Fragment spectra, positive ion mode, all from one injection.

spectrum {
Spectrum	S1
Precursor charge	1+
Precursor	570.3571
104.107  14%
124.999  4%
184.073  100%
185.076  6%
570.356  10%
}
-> C30H53NO7P+; most likely C30H52NO7P as [M+H]+. No structure assigned. Likely class: Glycerophospholipids. Eluted at 6.5 min.
Annotated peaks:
  104.107 = C5H14NO+
  124.999 = C2H6O4P+
  570.356 = precursor

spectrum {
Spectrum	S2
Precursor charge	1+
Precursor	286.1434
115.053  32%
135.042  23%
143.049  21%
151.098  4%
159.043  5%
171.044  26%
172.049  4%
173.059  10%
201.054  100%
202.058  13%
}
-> Composition C17H20NO3+; not identified further. Likely class: Benzodioxoles. Eluted at 5.5 min.
Annotated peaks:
  115.053 = C9H7+
  135.042 = C8H7O2+
  143.049 = C10H7O+
  159.043 = C10H7O2+
  171.044 = C11H7O2+
  173.059 = C11H9O2+
  201.054 = C12H9O3+

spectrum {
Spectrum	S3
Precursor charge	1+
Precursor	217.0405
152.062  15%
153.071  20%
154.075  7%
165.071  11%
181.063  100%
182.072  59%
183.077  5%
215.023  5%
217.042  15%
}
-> Composition C13H10ClO+; not identified further. Eluted at 5.1 min.
Annotated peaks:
  153.071 = C12H9+
  165.071 = C13H9+
  181.063 = C13H9O+
  217.042 = precursor

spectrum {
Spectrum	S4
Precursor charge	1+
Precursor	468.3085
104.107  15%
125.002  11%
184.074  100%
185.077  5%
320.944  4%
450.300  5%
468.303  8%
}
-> Composition C22H47NO7P+; not identified further. Likely class: Glycerophospholipids. Eluted at 6.0 min.
Annotated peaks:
  104.107 = C5H14NO+
  450.300 = C22H45NO6P+
  468.303 = precursor

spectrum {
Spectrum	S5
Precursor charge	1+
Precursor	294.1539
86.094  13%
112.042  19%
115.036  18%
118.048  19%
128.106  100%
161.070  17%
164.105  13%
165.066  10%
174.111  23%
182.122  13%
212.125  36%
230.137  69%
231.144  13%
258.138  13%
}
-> C12H24NO7+; most likely C12H23NO7 as [M+H]+. No structure assigned. Eluted at 0.4 min.
Annotated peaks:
  128.106 = C7H14NO+
  164.105 = C10H14NO+
  174.111 = C8H16NO3+
  212.125 = C11H18NO3+
  230.137 = C11H20NO4+
Candidates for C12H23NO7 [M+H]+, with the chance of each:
  0.15 CC(C)CC(NC(C=O)C(O)C(O)C(O)CO)C(=O)O
  0.05 CCC(C)C(NC(C=O)C(O)C(O)C(O)CO)C(=O)O (in silico)
  0.80 other

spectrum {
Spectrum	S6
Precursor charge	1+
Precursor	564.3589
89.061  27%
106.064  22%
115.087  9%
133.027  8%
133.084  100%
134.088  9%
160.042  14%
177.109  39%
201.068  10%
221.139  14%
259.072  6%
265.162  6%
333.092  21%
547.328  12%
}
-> Composition C24H54NO13+; not identified further. Likely class: Organooxygen compounds. Eluted at 3.3 min.
Annotated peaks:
  89.061 = C4H9O2+
  133.027 = C8H5O2+
  133.084 = C6H13O3+
  201.068 = C16H9+
  221.139 = C10H21O5+
  265.162 = C12H25O6+
  547.328 = C24H51O13+

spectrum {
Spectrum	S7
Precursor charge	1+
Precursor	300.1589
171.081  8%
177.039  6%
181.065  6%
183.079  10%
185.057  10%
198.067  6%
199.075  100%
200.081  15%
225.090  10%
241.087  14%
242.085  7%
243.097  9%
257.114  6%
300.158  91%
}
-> Composition C18H22NO3+; not identified further. Likely class: Morphinans. Eluted at 2.1 min.
Annotated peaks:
  171.081 = C12H11O+
  181.065 = C13H9O+
  183.079 = C13H11O+
  185.057 = C12H9O2+
  199.075 = C13H11O2+
  225.090 = C15H13O2+
  241.087 = C15H13O3+
  257.114 = C16H17O3+
  300.158 = precursor

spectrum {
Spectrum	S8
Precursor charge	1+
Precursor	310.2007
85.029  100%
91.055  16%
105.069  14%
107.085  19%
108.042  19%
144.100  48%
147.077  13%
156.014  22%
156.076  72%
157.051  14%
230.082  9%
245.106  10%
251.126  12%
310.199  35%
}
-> Composition C17H28NO4+; not identified further. Likely class: Fatty Acyls. Eluted at 3.9 min.
Annotated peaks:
  85.029 = C4H5O2+
  91.055 = C7H7+
  105.069 = C8H9+
  107.085 = C8H11+
  157.051 = C7H9O4+
  251.126 = C14H19O4+
  310.199 = precursor

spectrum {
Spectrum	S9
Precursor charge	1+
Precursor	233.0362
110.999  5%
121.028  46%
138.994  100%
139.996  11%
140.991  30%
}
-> C13H10ClO2+; most likely C13H9ClO2 as [M+H]+. No structure assigned. Likely class: Benzene and substituted derivatives. Eluted at 5.7 min.
Annotated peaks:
  110.999 = C6H4Cl+
  121.028 = C7H5O2+
  138.994 = C7H4ClO+
Candidates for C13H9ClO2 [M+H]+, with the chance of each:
  0.12 4-Chloro-4'-hydroxybenzophenone, O=C(c1ccc(O)cc1)c1ccc(Cl)cc1
  0.88 other

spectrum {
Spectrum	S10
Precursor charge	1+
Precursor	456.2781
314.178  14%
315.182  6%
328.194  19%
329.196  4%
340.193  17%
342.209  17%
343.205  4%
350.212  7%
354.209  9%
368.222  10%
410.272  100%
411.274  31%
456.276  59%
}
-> Composition C27H38NO5+; not identified further. Eluted at 6.9 min.
Annotated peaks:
  314.178 = C19H24NO3+
  340.193 = C21H26NO3+
  342.209 = C21H28NO3+
  343.205 = C25H27O+
  350.212 = C23H28NO2+
  354.209 = C22H28NO3+
  368.222 = C23H30NO3+
  410.272 = C26H36NO3+
  456.276 = precursor
Candidates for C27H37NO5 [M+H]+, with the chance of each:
  0.06 PPAR(alpha)-MO-1, CCCCCCN(CCc1ccccc1)C(=O)COc1ccc(CC(OCC)C(=O)O)cc1
  0.06 CC(C)=CCCC(C)=CCCC1(C)Cc2c(c(O)cc3c2CN(C(C)C(=O)O)C3=O)CC1O (in silico)
  0.88 other

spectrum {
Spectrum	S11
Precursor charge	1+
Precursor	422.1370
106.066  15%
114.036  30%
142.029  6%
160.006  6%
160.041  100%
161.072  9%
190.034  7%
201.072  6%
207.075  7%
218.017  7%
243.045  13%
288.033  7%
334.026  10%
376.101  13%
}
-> C19H24N3O6S+; most likely C19H23N3O6S as [M+H]+. No structure assigned. Likely class: Peptidomimetics. Eluted at 4.7 min.
Annotated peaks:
  106.066 = C7H8N+
  114.036 = C5H8NS+
  160.006 = C5H6NO3S+
  161.072 = C9H9N2O+
  207.075 = C10H11N2O3+
  288.033 = C14H10NO4S+
Candidates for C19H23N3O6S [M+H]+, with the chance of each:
  0.14 CCOC(=O)NC(C(=O)NC1C(=O)N2C1SC(C)(C)C2C(=O)O)c1ccccc1 (in silico)
  0.10 CC(=O)OCOC(=O)C1N2C(=O)C(NC(=O)C(N)c3ccccc3)C2SC1(C)C
  0.05 CCOC(=O)C(NC(=O)C(N=C=O)c1ccccc1)C1NC(C(=O)O)C(C)(C)S1 (in silico)
  0.71 other

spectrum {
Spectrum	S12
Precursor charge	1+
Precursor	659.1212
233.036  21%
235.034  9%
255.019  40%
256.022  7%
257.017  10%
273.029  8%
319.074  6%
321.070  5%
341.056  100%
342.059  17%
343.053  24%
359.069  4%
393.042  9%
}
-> Composition C34H30Cl2NaO8+; not identified further. Eluted at 5.7 min.

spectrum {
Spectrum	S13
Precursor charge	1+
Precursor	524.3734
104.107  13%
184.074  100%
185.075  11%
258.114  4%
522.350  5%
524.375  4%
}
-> Composition C26H55NO7P+; not identified further. Eluted at 7.6 min.
Annotated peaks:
  104.107 = C5H14NO+
  524.375 = precursor

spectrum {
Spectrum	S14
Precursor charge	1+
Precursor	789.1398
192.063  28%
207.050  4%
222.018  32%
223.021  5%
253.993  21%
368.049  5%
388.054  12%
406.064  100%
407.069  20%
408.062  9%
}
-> Composition C32H30F4N6NaO8S2+; not identified further. Likely class: Benzimidazoles. Eluted at 3.8 min.

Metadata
Species: Homo sapiens
MS platform: maXis
Study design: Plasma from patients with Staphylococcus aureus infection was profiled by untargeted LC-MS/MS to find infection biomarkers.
Material: plasma
Dataset: S aureus infection biomarkers
MassIVE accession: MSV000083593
